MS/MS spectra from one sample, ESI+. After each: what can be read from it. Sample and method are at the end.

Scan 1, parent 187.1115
55.055,18 C4H7+ (loss of C9H8O)|63.094,20|83.086,43 C6H11+ (loss of C7H4O)|88.022,300|95.096,20|117.070,363 C9H9+ (loss of C4H6O)|122.964,31|145.065,134 C10H9O+ (loss of C3H6)|145.102,25 C11H13+ (loss of C2H2O)|159.117,111 C12H15+ (loss of CO)|172.089,24|187.112,1000 C13H15O+ (precursor)
Call: The ion is C13H15O+. Elutes at 6.1 min.

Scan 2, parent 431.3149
55.055,82 C4H7+|57.070,83 C4H9+|69.070,436 C5H9+|81.070,290 C6H9+|83.086,393 C6H11+|90.977,427|93.070,281 C7H9+|95.086,434 C7H11+|97.101,80 C7H13+|107.085,396 C8H11+|109.101,307 C8H13+|111.080,243 C7H11O+|121.101,299 C9H13+|123.117,80 C9H15+|149.133,429 C11H17+|158.964,305|165.091,85 C10H13O2+|167.143,127 C11H19O+|226.951,279|263.164,366 C16H23O3+ (loss of C11H20O)|265.180,93 C16H25O3+ (loss of C11H18O)|431.315,1000 C27H43O4+ (precursor)
Call: The ion is C27H43O4+. Elutes at 6.2 min.

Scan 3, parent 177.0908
52.012,52|52.904,57|55.925,42|68.895,56|88.022,70|91.054,63 C7H7+ (loss of C4H6O2)|99.982,57|114.016,64|119.049,277 C8H7O+ (loss of C3H6O)|121.065,79 C8H9O+ (loss of C3H4O)|149.096,109 C10H13O+ (loss of CO)|177.091,1000 C11H13O2+ (precursor)
Call: Ion C11H13O2+, likely [M+H]+ of C11H12O2; structure open. Elutes at 6.5 min.
Structure candidates for C11H12O2 [M+H]+, most likely first: 3-(4-methoxyphenyl)-2-methylprop-2-enal, COc1ccc(C=C(C)C=O)cc1 (36%); 3,3-dimethyl-1H-2-benzofuran-5-carbaldehyde, CC1(C)OCc2ccc(C=O)cc21 (7%); C=C1COC(c2cccc(C)c2)O1 (in silico) (3%); other (54%)

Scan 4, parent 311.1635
195.117,69 C15H15+ (loss of C5H8O3)|222.105,94|223.111,467 C16H15O+ (loss of C4H8O2)|225.129,51|265.158,1000 C19H21O+ (loss of CH2O2)|267.175,176 C19H23O+ (loss of CO2)|283.168,843 C19H23O2+ (loss of CO)|311.163,255 C20H23O3+ (precursor)
Call: The ion is C20H23O3+. Elutes at 6.3 min.

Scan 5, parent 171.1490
55.055,31|71.929,23|72.045,598 C3H6NO+ (loss of C6H13N)|72.937,28|83.086,179 C6H11+ (loss of C3H8N2O)|88.953,227|89.071,880 C3H9N2O+ (loss of C6H10)|89.940,86|100.112,32|106.963,30|107.950,83|116.972,20|125.961,89|128.062,24|128.950,21|130.967,170|143.085,47|148.977,458|171.149,1000 C9H19N2O+ (precursor)
Call: The ion is C9H19N2O+. Elutes at 6.1 min.
Structure candidates for C9H18N2O [M+H]+, most likely first: 3-Cyclohexyl-1,1-dimethylurea, CN(C)C(=O)NC1CCCCC1 (37%); other (63%)

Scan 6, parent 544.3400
86.097,281 C5H12N+|104.107,766 C5H14NO+|184.074,1000 C5H15NO4P+|187.113,49|246.212,45|266.812,45|529.449,62|544.338,55 C28H51NO7P+ (precursor)
Call: Fragments are those of a lysophosphatidylcholine. Mass fits LPC 20:4, C28H50NO7P, as [M+H]+. Elutes at 6.0 min.

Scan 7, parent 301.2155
59.920,19|67.054,27 C5H7+|81.070,36 C6H9+|95.086,26 C7H11+|109.101,360 C8H13+ (loss of C12H16O2)|116.055,23|116.990,22|123.117,407 C9H15+ (loss of C11H14O2)|133.101,141 C10H13+ (loss of C10H16O2)|134.050,24|147.117,123 C11H15+ (loss of C9H14O2)|151.112,26 C10H15O+ (loss of C10H14O)|173.132,96 C13H17+ (loss of C7H12O2)|193.122,114 C12H17O2+ (loss of C8H12)|199.148,43 C15H19+ (loss of C5H10O2)|217.123,38 C14H17O2+ (loss of C6H12)|245.154,29 C16H21O2+ (loss of C4H8)|255.211,159 C19H27+ (loss of CH2O2)|301.216,1000 C20H29O2+ (precursor)
Call: The ion is C20H29O2+. Elutes at 6.4 min.

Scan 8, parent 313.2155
96.041,86|145.101,649 C11H13+ (loss of C10H16O2)|185.096,303 C13H13O+ (loss of C8H16O)|240.887,71|253.195,365 C19H25+ (loss of C2H4O2)|313.216,1000 C21H29O2+ (precursor)
Call: The ion is C21H29O2+. Elutes at 6.3 min.

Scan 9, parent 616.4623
57.070,148 C4H9+|71.086,178 C5H11+|73.065,73 C4H9O+|85.101,202 C6H13+|87.044,66 C4H7O2+|89.060,1000 C4H9O2+|91.916,29|95.938,28|130.985,32|133.086,414 C6H13O3+|141.163,33|156.162,31|177.112,77 C8H17O4+|215.851,31|229.215,35|242.945,37|273.242,33 C16H33O3+|440.932,41
Call: Level 3: related to the [M+NH4]+ ion of Polidocanol, CCCCCCCCCCCCOCCOCCOCCOCCOCCOCCOCCOCCOCCO, with +O (+15.9949 Da). That gives C30H62O11 ([M+NH4]+). Most simply an extra oxygen (hydroxylated or oxidized form), position undetermined. The link is tentative. Elutes at 6.3 min.

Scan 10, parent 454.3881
81.070,63 C6H9+|95.085,56 C7H11+|177.153,62|199.169,1000 C12H23O2+|383.332,294 C27H43O+ (loss of H9NO3)|401.341,107 C27H45O2+ (loss of 2 H2O + NH3)
Call: The ion is C27H52NO4+. Class: Steroids and steroid derivatives. Elutes at 6.0 min.

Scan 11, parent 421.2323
68.013,15|80.948,91|90.977,92|141.089,27 C6H14NaO2+|146.982,431 C2H5NaO4P+|199.203,18|203.044,92 C6H13NaO4P+|216.923,34|221.056,164 C6H15NaO5P+|226.952,26|321.144,328 C12H27NaO6P+ (loss of C6H12O)|322.146,19|332.019,25|421.233,1000 C18H39NaO7P+ (precursor)
Call: Ion C18H39NaO7P+, likely [M+Na]+ of C18H39O7P; structure open. Elutes at 6.5 min.
Structure candidates for C18H39O7P [M+Na]+, most likely first: Tri(butoxyethyl)phosphate, CCCCOCCOP(=O)(OCCOCCCC)OCCOCCCC (17%); other (83%)

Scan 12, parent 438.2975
84.081,117 C5H10N+|98.096,56 C6H12N+|266.284,1000 C18H36N+ (loss of C3H9O6P)|267.290,87|284.295,426 C18H38NO+ (loss of C3H7O5P)|314.776,70|420.288,156 C21H43NO5P+ (loss of H2O)|438.298,132 C21H45NO6P+ (precursor)
Call: C21H44NO6P, seen as [M+H]+: LPE O-16:1. Elutes at 6.4 min.

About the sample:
Species: Rattus norvegicus
Acquired on: Q Exactive
Preparation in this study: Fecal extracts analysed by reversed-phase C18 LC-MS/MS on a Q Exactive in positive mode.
Setting: chronic disruption of rhythms
Material: feces
Treatment: prebiotic diet
Study: ONR Primary - Rat - fecal
